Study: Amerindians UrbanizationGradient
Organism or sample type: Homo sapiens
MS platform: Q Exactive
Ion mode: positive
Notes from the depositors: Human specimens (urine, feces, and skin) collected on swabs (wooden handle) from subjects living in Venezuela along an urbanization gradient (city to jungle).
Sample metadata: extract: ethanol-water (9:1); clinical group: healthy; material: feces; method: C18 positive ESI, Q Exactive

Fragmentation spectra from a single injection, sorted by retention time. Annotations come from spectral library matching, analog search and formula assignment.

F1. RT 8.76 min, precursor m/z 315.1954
dominant (> 50 %): m/z 187.1118 [C13H15O+]; 315.1955 [C20H27O3+ (precursor)]
minor (5–20 %): m/z 57.0705; 71.0857; 81.0701; 95.0856; 109.1012; 135.1170; 147.0803 [C10H11O+]; 199.1109 [C14H15O+]; 269.1896 [C19H25O+]; 297.1840
trace (≤ 5 %): m/z 67.0547; 75.0445; 83.0858; 85.1011; 93.0700; 97.0649; 97.1014; 107.0856; 121.1013; 123.1163; 125.0963; 131.0860 [C10H11+]; 145.0649 [C10H9O+]; 145.1011; 149.1321; 163.1490; 171.0800 [C12H11O+]; 177.1651; 188.1157; 213.1283 [C15H17O+]; 227.1437 [C16H19O+]; 244.8726; 268.1905; 286.2819
Assignment: C20H26O3, [M+H]+: 1,4a-dimethyl-9-oxo-7-propan-2-yl-3,4,10,10a-tetrahydro-2H-phenanthrene-1-carboxylic acid or an isomer (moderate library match). C1(C)(C(=O)O)CCCC2(C)c3ccc(C(C)C)cc3C(=O)CC12. Belongs to Lipids and lipid-like molecules / Prenol lipids.

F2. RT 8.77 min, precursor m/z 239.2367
dominant (> 50 %): m/z 57.0704 [C4H9+]; 71.0858 [C5H11+]; 95.0856 [C7H11+]
major (20–50 %): m/z 67.0546 [C5H7+]; 69.0701 [C5H9+]; 81.0700 [C6H9+]; 83.0858 [C6H11+]; 85.1012 [C6H13+]; 97.1012 [C7H13+]; 109.1014 [C8H13+]
minor (5–20 %): m/z 55.0547 [C4H7+]; 119.0856; 123.1167 [C9H15+]; 126.9722; 144.9823; 193.1229
trace (≤ 5 %): m/z 71.0494 [C4H7O+]; 85.0648; 89.0598; 95.0492; 99.0444; 105.0699; 107.0859 [C8H11+]; 109.0649; 111.0807 [C7H11O+]; 135.0801; 137.0960; 137.1325; 147.1173; 153.0907; 161.0959; 172.9782; 179.1077; 203.1788; 221.1179; 221.1531
Assignment: The ion is C16H31O+. Likely class: Fatty Acyls. Confidence 1.00.

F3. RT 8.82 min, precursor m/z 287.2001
dominant (> 50 %): m/z 213.1277 [C15H17O+]; 227.1430 [C16H19O+]; 269.1906 [C19H25O+]; 287.2004 [C19H27O2+ (precursor)]
major (20–50 %): m/z 57.0704 [C4H9+]; 81.0701 [C6H9+]; 95.0856 [C7H11+]; 171.0807 [C12H11O+]
minor (5–20 %): m/z 69.0702 [C5H9+]; 71.0860 [C5H11+]; 83.0859 [C6H11+]; 85.0648 [C5H9O+]; 89.0597; 93.0697 [C7H9+]; 107.0853 [C8H11+]; 109.1016 [C8H13+]; 112.0525; 119.0855 [C9H11+]; 121.1013; 123.1170 [C9H15+]; 135.1166 [C10H15+]; 145.1015 [C11H13+]; 149.1324 [C11H17+]; 177.1631 [C13H21+]; 226.1340; 258.2496; 269.2161
trace (≤ 5 %): m/z 58.0738; 97.0648 [C6H9O+]; 159.1177 [C12H15+]; 217.1951 [C16H25+]; 254.7770; 274.8997
Assignment: The ion is C19H27O2+. Confidence 1.00.

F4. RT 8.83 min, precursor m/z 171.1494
dominant (> 50 %): m/z 55.0548 [C4H7+]; 83.0857 [C6H11+]; 89.0710 [C3H9N2O+]; 97.1012 [C7H13+]; 171.1493 [C9H19N2O+ (precursor)]
major (20–50 %): m/z 69.0702 [C5H9+]; 72.0447 [C3H6NO+]; 107.0856 [C8H11+]; 111.0441; 125.0961 [C8H13O+]
minor (5–20 %): m/z 55.0185 [C3H3O+]; 56.9653; 67.0546 [C5H7+]; 79.0544 [C6H7+]; 81.0701 [C6H9+]; 83.0494 [C5H7O+]; 93.0699 [C7H9+]; 111.0804 [C7H11O+]; 125.0597; 126.0917 [C7H12NO+]; 139.0393
trace (≤ 5 %): m/z 57.0704 [C4H9+]; 69.0339 [C4H5O+]; 71.0494 [C4H7O+]; 73.0286; 84.9600; 95.0854 [C7H11+]; 97.0650 [C6H9O+]; 99.0439; 101.0958; 109.0648; 135.1164; 143.1076; 148.9772; 153.0180; 153.0908
Assignment: The ion is C9H19N2O+. Confidence 0.99.

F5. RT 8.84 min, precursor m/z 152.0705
dominant (> 50 %): m/z 110.0601 [C6H8NO+]; 152.0706 [C8H10NO2+ (precursor)]
major (20–50 %): m/z 111.0440 [C6H7O2+]; 125.0598 [C7H9O2+]
minor (5–20 %): m/z 79.0545 [C6H7+]; 81.0700 [C6H9+]; 93.0701 [C7H9+]; 95.0493 [C6H7O+]; 95.0855; 105.0699; 107.0492 [C7H7O+]; 107.0855; 111.0796
trace (≤ 5 %): m/z 65.0389; 67.0545 [C5H7+]; 69.0702; 83.0491; 83.0603; 91.0543; 93.0335 [C6H5O+]; 109.0648 [C7H9O+]; 109.1012; 111.9682; 123.0801; 133.1011; 134.0602; 135.0802; 135.1168
Assignment: The ion is C8H10NO2+. Confidence 1.00.
